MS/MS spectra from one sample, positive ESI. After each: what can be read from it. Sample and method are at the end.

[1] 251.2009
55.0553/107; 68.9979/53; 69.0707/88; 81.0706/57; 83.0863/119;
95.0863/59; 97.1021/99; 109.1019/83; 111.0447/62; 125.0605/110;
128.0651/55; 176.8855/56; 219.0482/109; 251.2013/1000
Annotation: Ion formula C16H27O2+; adduct and structure open. (p = 0.90). Retention 15.5 min.
Peak formulas, by exact mass: m/z 251.2013 C16H27O2+ (precursor); m/z 125.0605 C7H9O2+; m/z 111.0447 C6H7O2+; m/z 109.1019 C8H13+; m/z 97.1021 C7H13+; m/z 95.0863 C7H11+; m/z 83.0863 C6H11+; m/z 81.0706 C6H9+; m/z 69.0707 C5H9+; m/z 68.9979 C3HO2+; m/z 55.0553 C4H7+

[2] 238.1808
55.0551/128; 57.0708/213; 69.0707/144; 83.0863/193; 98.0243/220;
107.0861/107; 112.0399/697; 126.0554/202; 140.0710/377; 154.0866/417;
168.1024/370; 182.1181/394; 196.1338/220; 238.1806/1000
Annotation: Ion formula C14H24NO2+; adduct and structure open. (p = 0.96). Retention 15.5 min.
Peak formulas, by exact mass: m/z 238.1806 C14H24NO2+ (precursor); m/z 196.1338 C11H18NO2+ (C3H6 lost); m/z 182.1181 C10H16NO2+ (C4H8 lost); m/z 168.1024 C9H14NO2+ (C5H10 lost); m/z 154.0866 C8H12NO2+ (C6H12 lost); m/z 140.0710 C7H10NO2+ (C7H14 lost); m/z 126.0554 C6H8NO2+; m/z 112.0399 C5H6NO2+; m/z 107.0861 C8H11+; m/z 98.0243 C4H4NO2+; m/z 83.0863 C6H11+; m/z 69.0707 C5H9+; m/z 57.0708 C4H9+; m/z 55.0551 C4H7+

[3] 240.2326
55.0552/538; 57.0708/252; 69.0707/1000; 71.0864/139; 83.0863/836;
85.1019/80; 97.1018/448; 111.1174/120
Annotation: Ion formula C15H30NO+; adduct and structure open. (p = 1.00). Retention 15.6 min.
Peak formulas, by exact mass: m/z 111.1174 C8H15+; m/z 97.1018 C7H13+; m/z 85.1019 C6H13+; m/z 83.0863 C6H11+; m/z 71.0864 C5H11+; m/z 69.0707 C5H9+; m/z 57.0708 C4H9+; m/z 55.0552 C4H7+

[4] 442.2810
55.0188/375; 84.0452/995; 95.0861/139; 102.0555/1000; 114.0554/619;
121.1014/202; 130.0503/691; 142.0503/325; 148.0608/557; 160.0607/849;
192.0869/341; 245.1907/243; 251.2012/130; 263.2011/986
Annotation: Ion C23H40NO7+, likely [M+H]+ of C23H39NO7; structure open. Class: Carboxylic acids and derivatives. (p = 0.96). Retention 15.6 min.
Peak formulas, by exact mass: m/z 263.2011 C17H27O2+; m/z 251.2012 C16H27O2+; m/z 245.1907 C17H25O+; m/z 192.0869 C7H14NO5+; m/z 160.0607 C6H10NO4+; m/z 148.0608 C5H10NO4+; m/z 142.0503 C6H8NO3+; m/z 130.0503 C5H8NO3+; m/z 121.1014 C9H13+; m/z 114.0554 C5H8NO2+; m/z 102.0555 C4H8NO2+; m/z 95.0861 C7H11+; m/z 84.0452 C4H6NO+; m/z 55.0188 C3H3O+

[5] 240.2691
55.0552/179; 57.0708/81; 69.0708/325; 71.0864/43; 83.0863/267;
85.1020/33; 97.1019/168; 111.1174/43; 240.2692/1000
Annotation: Ion formula C16H34N+; adduct and structure open. (p = 1.00). Retention 15.6 min.
Peak formulas, by exact mass: m/z 240.2692 C16H34N+ (precursor); m/z 111.1174 C8H15+; m/z 97.1019 C7H13+; m/z 85.1020 C6H13+; m/z 83.0863 C6H11+; m/z 71.0864 C5H11+; m/z 69.0708 C5H9+; m/z 57.0708 C4H9+; m/z 55.0552 C4H7+

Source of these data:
Organism or sample type: Pseudomonas donghuensis
Acquired on: Q Exactive
Preparation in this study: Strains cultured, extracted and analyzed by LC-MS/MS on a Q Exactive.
Strain: HYS
Study: Tiny Earth JGI strains Batch 1
